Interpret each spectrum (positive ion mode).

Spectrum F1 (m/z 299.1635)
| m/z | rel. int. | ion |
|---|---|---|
| 81.0703 | 8 | C6H9+ |
| 95.0859 | 32 | C7H11+ |
| 107.0495 | 9 | C7H7O+ |
| 107.0859 | 10 | C8H11+ |
| 109.1012 | 10 | C8H13+ |
| 123.0805 | 43 | C8H11O+ |
| 133.1009 | 9 | C10H13+ |
| 145.1013 | 10 | C11H13+ |
| 151.0750 | 100 | C9H11O2+ |
| 152.0790 | 8 |  |
| 155.0845 | 8 | C12H11+ |
| 198.0339 | 8 |  |
| 211.1489 | 25 | C16H19+ loss of C3H4O3 |
| 216.0450 | 10 |  |
| 225.8852 | 8 |  |
| 235.8711 | 10 |  |
| 239.1073 | 29 | C16H15O2+ loss of C3H8O |
| 253.1587 | 23 | C18H21O+ loss of CH2O2 |
| 253.1965 | 33 |  |
| 270.1572 | 7 |  |
| 271.1681 | 23 | C18H23O2+ loss of CO |
| 299.1643 | 33 | C19H23O3+ precursor |
Identity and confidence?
Ion formula C19H23O3+; adduct and structure open. Retention 8.9 min.

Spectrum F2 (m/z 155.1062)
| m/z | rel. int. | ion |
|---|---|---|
| 55.0549 | 3 |  |
| 58.0658 | 7 |  |
| 67.0548 | 51 | C5H7+ loss of C4H8O2 |
| 69.0704 | 7 | C5H9+ loss of C4H6O2 |
| 72.9377 | 38 |  |
| 81.0339 | 8 | C5H5O+ loss of C4H10O |
| 81.0703 | 10 | C6H9+ loss of C3H6O2 |
| 90.9479 | 9 |  |
| 93.0703 | 7 | C7H9+ loss of C2H6O2 |
| 95.0495 | 10 | C6H7O+ loss of C3H8O |
| 95.0858 | 24 | C7H11+ loss of C2H4O2 |
| 98.9843 | 3 |  |
| 99.0443 | 14 | C5H7O2+ loss of C4H8 |
| 109.0651 | 2 |  |
| 109.1013 | 100 | C8H13+ loss of CH2O2 |
| 110.1048 | 4 |  |
| 113.9637 | 96 |  |
| 114.0913 | 35 |  |
| 119.0855 | 6 | C9H11+ loss of 2 H2O |
| 131.9743 | 9 |  |
| 137.0958 | 17 | C9H13O+ loss of H2O |
| 155.1066 | 9 | C9H15O2+ precursor |
What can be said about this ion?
C9H15O2+; most likely C9H14O2 as [M+H]+. No structure assigned. Retention 8.7 min.
Chance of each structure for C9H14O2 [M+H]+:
0.15 5-pent-1-enyloxolan-2-one, CCCC=CC1CCC(=O)O1
0.85 not listed

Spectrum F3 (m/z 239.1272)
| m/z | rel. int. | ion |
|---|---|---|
| 59.0498 | 41 | C3H7O+ |
| 69.0546 | 2 |  |
| 89.0602 | 4 |  |
| 91.0545 | 3 |  |
| 93.0704 | 2 |  |
| 95.0493 | 2 |  |
| 95.0860 | 3 |  |
| 103.0755 | 12 | C5H11O2+ |
| 105.0336 | 100 | C7H5O+ |
| 106.0375 | 4 |  |
| 113.9342 | 2 |  |
| 119.0859 | 3 |  |
| 123.0441 | 2 |  |
| 123.0807 | 11 | C8H11O+ |
| 148.8175 | 3 |  |
| 149.0232 | 5 |  |
| 149.0599 | 14 | C9H9O2+ loss of C4H10O2 |
| 163.0749 | 82 | C10H11O2+ loss of C3H8O2 |
| 164.0793 | 3 |  |
Which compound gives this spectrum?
C13H19O4+; most likely C13H18O4 as [M+H]+. No structure assigned. Retention 8.8 min.
Chance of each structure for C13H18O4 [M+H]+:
0.14 2-[2-(2-methoxyethoxy)ethoxy]-1-phenylethanone, COCCOCCOCC(=O)c1ccccc1
0.09 1-(2-hydroxypropoxy)propan-2-yl benzoate, CC(O)COCC(C)OC(=O)c1ccccc1
0.77 not listed

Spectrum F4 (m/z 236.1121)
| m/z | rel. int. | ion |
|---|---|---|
| 59.0496 | 7 | C3H7O+ |
| 65.0812 | 6 |  |
| 81.0704 | 7 | C6H9+ |
| 89.0599 | 13 | C4H9O2+ |
| 97.0650 | 7 | C6H9O+ |
| 101.0597 | 16 | C5H9O2+ |
| 103.0228 | 6 |  |
| 113.0600 | 9 | C6H9O2+ |
| 123.1174 | 7 |  |
| 150.9900 | 11 |  |
| 159.0648 | 100 | C7H11O4+ loss of C2H7NO2 |
| 161.0961 | 8 |  |
| 166.9849 | 10 |  |
| 167.8678 | 7 |  |
| 195.9316 | 7 |  |
| 218.1091 | 11 |  |
What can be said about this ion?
C9H18NO6+; most likely C9H14O6 as [M+NH4]+. No structure assigned. Retention 8.8 min.
Chance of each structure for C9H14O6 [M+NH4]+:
0.24 triacetin, CC(=O)OCC(COC(C)=O)OC(C)=O
0.24 1,1-diacetyloxypropan-2-yl acetate, CC(=O)OC(C)C(OC(C)=O)OC(C)=O
0.52 not listed

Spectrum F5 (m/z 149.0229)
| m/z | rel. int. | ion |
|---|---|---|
| 59.0498 | 6 |  |
| 65.0390 | 2 | C5H5+ loss of C3O3 |
| 73.0653 | 14 |  |
| 87.0442 | 1 |  |
| 93.0337 | 2 | C6H5O+ loss of C2O2 |
| 105.0335 | 2 | C7H5O+ loss of CO2 |
| 111.0441 | 2 |  |
| 121.0283 | 17 | C7H5O2+ loss of CO |
| 122.0315 | 1 |  |
| 149.0230 | 100 | C8H5O3+ precursor |
What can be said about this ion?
Ion formula C8H5O3+; adduct and structure open. May be an in-source fragment. Retention 8.8 min.

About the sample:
The study covers: Bacteria, Fungi
Instrument: Q Exactive Plus
Sample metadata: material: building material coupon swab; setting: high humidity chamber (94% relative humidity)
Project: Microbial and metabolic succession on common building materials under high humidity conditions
